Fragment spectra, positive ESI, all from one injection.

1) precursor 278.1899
strong (>30%): 278.191 [precursor]
medium (5-30%): 234.133 233.132 [C18H17+ loss of C2H7N] 218.105 205.107 191.085 [C15H11+ loss of C5H13N] 117.069 [C9H9+] 91.054 [C7H7+]
weak (<5%): 262.104 259.197 234.068 232.124 231.114 228.054 219.189 219.081 217.159 209.046 207.119 [C16H15+ loss of C4H9N] 206.093 193.060 179.095 179.077 178.076 178.043 163.106 155.086 [C12H11+] 135.119 135.076 129.072 [C10H9+] 123.117 [C9H15+] 119.081 105.073 95.085 [C7H11+] 93.065 79.052 [C6H7+]
ID: Ion formula C20H24N+; adduct and structure open. Confidence 1.00. It comes off at 4.2 min.

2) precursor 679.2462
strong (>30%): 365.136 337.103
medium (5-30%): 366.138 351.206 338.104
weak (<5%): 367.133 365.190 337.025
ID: No confident match or formula. It comes off at 4.4 min.

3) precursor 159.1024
strong (>30%): 141.091 [C8H13O2+ loss of H2O] 123.080 [C8H11O+ loss of 2 H2O]
medium (5-30%): 159.103 [precursor] 131.971 99.078 97.062
weak (<5%): 131.877 113.098
ID: C8H15O3+; most likely C8H14O3 as [M+H]+. No structure assigned. Confidence 0.97. It comes off at 1.6 min.
Candidates for C8H14O3 [M+H]+, with the chance of each: 0.10 7-keto-n-caprylic acid, CC(=O)CCCCCC(=O)O; 0.90 not listed

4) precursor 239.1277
strong (>30%): 163.075 [C10H11O2+ loss of C3H8O2]
medium (5-30%): 239.130 [precursor] 227.098 164.082 155.959 137.136 125.084 117.092 [C6H13O2+] 105.035 [C7H5O+] 105.018 [C3H5O4+] 82.029
weak (<5%): 235.073 229.111 221.148 167.070 [C9H11O3+ loss of C4H8O] 162.941 125.096
ID: C13H19O4+; most likely C13H18O4 as [M+H]+. No structure assigned. Likely class: Benzene and substituted derivatives. Confidence 0.95. It comes off at 4.5 min.
Candidates for C13H18O4 [M+H]+, with the chance of each: 0.30 1-(2-hydroxypropoxy)propan-2-yl benzoate, CC(O)COCC(C)OC(=O)c1ccccc1; 0.12 3-(3-hydroxypropoxy)propyl benzoate, O=C(OCCCOCCCO)c1ccccc1; 0.06 2-(2-hydroxypropoxy)propyl benzoate, CC(O)COC(C)COC(=O)c1ccccc1; 0.06 1-(1-hydroxypropan-2-yloxy)propan-2-yl benzoate, CC(CO)OCC(C)OC(=O)c1ccccc1; 0.03 2-(1-hydroxypropan-2-yloxy)propyl benzoate, CC(CO)OC(C)COC(=O)c1ccccc1; 0.43 not listed

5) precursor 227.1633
strong (>30%): 227.163 [precursor] 209.154 [C13H21O2+ loss of H2O] 127.113 [C8H15O+]
medium (5-30%): 209.119 191.140 169.119 167.143 [C11H19O+ loss of C2H4O2] 153.115 151.109 127.092 127.069 124.083 123.078 109.101 [C8H13+] 109.066 [C7H9O+] 100.049 99.083 99.044 [C5H7O2+]
weak (<5%): 211.129 210.150 176.094 173.126 169.924 151.069 149.075 139.096 137.093 133.101 131.087 119.077 113.048 107.081 99.029 98.050 97.060 93.063
ID: C13H23O3+; most likely C13H22O3 as [M+H]+. No structure assigned. Confidence 0.91. It comes off at 2.9 min.

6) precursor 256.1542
strong (>30%): 239.127 [C13H19O4+ loss of NH3] 163.075 [C10H11O2+ loss of C3H11NO2]
medium (5-30%): 240.130 164.076 105.034 [C7H5O+]
weak (<5%): 239.074 215.017 197.016
ID: C13H22NO4+; most likely C13H18O4 as [M+NH4]+. No structure assigned. Likely class: Benzene and substituted derivatives. Confidence 0.96. It comes off at 4.0 min.
Candidates for C13H18O4 [M+NH4]+, with the chance of each: 0.28 1-(2-hydroxypropoxy)propan-2-yl benzoate, CC(O)COCC(C)OC(=O)c1ccccc1; 0.09 1-(1-hydroxypropan-2-yloxy)propan-2-yl benzoate, CC(CO)OCC(C)OC(=O)c1ccccc1; 0.07 2-(2-hydroxypropoxy)propyl benzoate, CC(O)COC(C)COC(=O)c1ccccc1; 0.03 2-(1-hydroxypropan-2-yloxy)propyl benzoate, CC(CO)OC(C)COC(=O)c1ccccc1; 0.53 not listed

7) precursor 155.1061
strong (>30%): 155.107 [precursor] 137.098 109.103 [C8H13+ loss of CH2O2]
medium (5-30%): 109.071 93.071 [C7H9+ loss of C2H6O2] 91.056 [C7H7+ loss of C2H8O2]
weak (<5%): 137.056 110.080
ID: C9H15O2+; most likely C9H14O2 as [M+H]+. No structure assigned. Confidence 0.95. It comes off at 4.4 min.
Candidates for C9H14O2 [M+H]+, with the chance of each: 0.38 4-methyl-2-propan-2-yl-2,3-dihydropyran-6-one, CC1=CC(=O)OC(C(C)C)C1; 0.16 2-nonen-4-olide, CCCCCC1C=CC(=O)O1; 0.04 2-butan-2-yl-2,3-dihydropyran-6-one, CCC(C)C1CC=CC(=O)O1; 0.03 2-butyl-3-methyl-2H-furan-5-one, CCCCC1OC(=O)C=C1C; 0.03 2-(3-methylcyclohexen-1-yl)acetic acid, CC1C=C(CC(=O)O)CCC1; 0.36 not listed

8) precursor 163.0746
strong (>30%): 163.077 [precursor] 105.034 [C7H5O+ loss of C3H6O]
medium (5-30%): 139.991
ID: Ion formula C10H11O2+; adduct and structure open. Possibly formed in the source. Confidence 1.00. It comes off at 3.2 min.

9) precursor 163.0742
strong (>30%): 163.075 [precursor]
medium (5-30%): 105.033 [C7H5O+ loss of C3H6O] 103.049
ID: C10H11O2+; most likely C10H10O2 as [M+H]+. No structure assigned. Confidence 0.97. It comes off at 2.4 min.
Candidates for C10H10O2 [M+H]+, with the chance of each: 0.18 Benzoylacetone, CC(=O)CC(=O)c1ccccc1; 0.06 [6-(2-methoxyethenyl)cyclohexa-2,4-dien-1-ylidene]methanone, COC=CC1C=CC=CC1=C=O; 0.05 Allyl benzoate, C=CCOC(=O)c1ccccc1; 0.71 not listed

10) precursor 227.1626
strong (>30%): 227.161 [precursor] 209.152 [C13H21O2+ loss of H2O] 167.145 [C11H19O+ loss of C2H4O2]
medium (5-30%): 215.021 211.082 210.159 209.072 193.138 191.142 [C13H19O+ loss of 2 H2O] 191.108 173.125 168.151 153.095 152.112 150.022 149.097 [C10H13O+ loss of C3H10O2] 149.056 133.101 [C10H13+ loss of C3H10O3] 129.067 127.075 [C7H11O2+] 125.102 123.081 [C8H11O+] 112.080 105.035 100.056 99.046 [C5H7O2+]
ID: Tentative composition C13H23O3+. Confidence 0.57. It comes off at 4.2 min.

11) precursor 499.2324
strong (>30%): 261.108 [C13H18NaO4+]
medium (5-30%): 499.237 262.111 259.093 [C13H16NaO4+]
weak (<5%): 260.090
ID: Ion formula C26H36NaO8+; adduct and structure open. Confidence 0.94. It comes off at 4.2 min.

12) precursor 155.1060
strong (>30%): 155.106 [precursor] 137.096 [C9H13O+ loss of H2O] 95.087 [C7H11+ loss of C2H4O2]
medium (5-30%): 138.099 119.086 [C9H11+ loss of 2 H2O] 119.049 113.092 111.083 109.102 [C8H13+ loss of CH2O2] 109.060 108.090 101.060 [C5H9O2+ loss of C4H6] 101.043 99.080 [C6H11O+ loss of C3H4O] 99.061 93.069 [C7H9+ loss of C2H6O2]
weak (<5%): 137.068 113.058 [C6H9O2+ loss of C3H6] 95.053 94.071
ID: C9H15O2+; most likely C9H14O2 as [M+H]+. No structure assigned. Likely class: Lactones. Confidence 0.95. It comes off at 3.7 min.
Candidates for C9H14O2 [M+H]+, with the chance of each: 0.33 Octahydrocoumarin, trans-(-)-, O=C1CCC2CCCCC2O1; 0.18 5-pent-1-enyloxolan-2-one, CCCC=CC1CCC(=O)O1; 0.05 5-(3-methylbut-1-enyl)oxolan-2-one, CC(C)C=CC1CCC(=O)O1; 0.03 5-(2,2-dimethylcyclopropyl)oxolan-2-one, CC1(C)CC1C1CCC(=O)O1; 0.41 not listed

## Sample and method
Source given for the study: environmental samples
Mass spectrometer: maXis
Setting: temperate forest facility
Treatment: cadaver decomposition
Material: soil swab near human cadaver
Method: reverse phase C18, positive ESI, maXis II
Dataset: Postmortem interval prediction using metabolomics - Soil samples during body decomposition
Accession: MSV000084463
